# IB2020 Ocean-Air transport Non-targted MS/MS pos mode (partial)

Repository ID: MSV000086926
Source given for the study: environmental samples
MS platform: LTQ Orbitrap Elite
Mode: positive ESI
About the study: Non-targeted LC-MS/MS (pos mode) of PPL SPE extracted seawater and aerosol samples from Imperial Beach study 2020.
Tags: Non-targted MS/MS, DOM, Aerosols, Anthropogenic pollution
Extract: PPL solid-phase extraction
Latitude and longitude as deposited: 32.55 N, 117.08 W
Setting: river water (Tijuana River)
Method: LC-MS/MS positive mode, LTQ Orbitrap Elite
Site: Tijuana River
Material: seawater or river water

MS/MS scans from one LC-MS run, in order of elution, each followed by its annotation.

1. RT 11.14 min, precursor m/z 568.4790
> 25 % at m/z 89.0592, 133.0854, 177.1116, 284.2940 [C18H38NO+].
≤ 25 % at m/z 71.0851 [C5H11+], 81.0690 [C6H9+], 83.0847 [C6H11+], 85.1005 [C6H13+], 95.0841, 97.1004 [C7H13+], 114.0957, 124.8778, 142.0005, 173.1295, 214.1346, 235.9765, 239.0103, 284.2438, 350.2886 [C18H40NO5+], 376.6543, 400.7581, 403.6785.
Call: The ion is C30H66NO8+. Class: Organooxygen compounds. (p = 0.95)

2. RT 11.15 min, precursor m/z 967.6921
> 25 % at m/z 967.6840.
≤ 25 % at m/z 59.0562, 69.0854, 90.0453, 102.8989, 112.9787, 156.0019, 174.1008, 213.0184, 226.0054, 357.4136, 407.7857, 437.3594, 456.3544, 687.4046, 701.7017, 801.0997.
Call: Unassigned.

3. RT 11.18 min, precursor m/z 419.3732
> 25 % at m/z 89.0592, 133.0855.
≤ 25 % at m/z 57.0695 [C4H9+], 71.0851 [C5H11+], 73.0645, 81.0695 [C6H9+], 83.0852 [C6H11+], 85.1008 [C6H13+], 95.0851 [C7H11+], 97.1005 [C7H13+], 107.0698 [C4H11O3+], 109.1007 [C8H13+], 121.1005 [C9H13+], 123.1165 [C9H15+], 135.1165 [C10H15+], 149.1319 [C11H17+], 151.0960 [C6H15O4+], 153.0542, 177.1119, 195.1223 [C8H19O5+], 387.2881, 387.3268.
Call: C24H51O5+; most likely C24H50O5 as [M+H]+. No structure assigned. Class: Organooxygen compounds. (p = 0.93).
Candidates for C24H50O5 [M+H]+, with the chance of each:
  2-[2-[2-(2-hexadecoxyethoxy)ethoxy]ethoxy]ethanol, CCCCCCCCCCCCCCCCOCCOCCOCCOCCO: 0.49
  other: 0.51
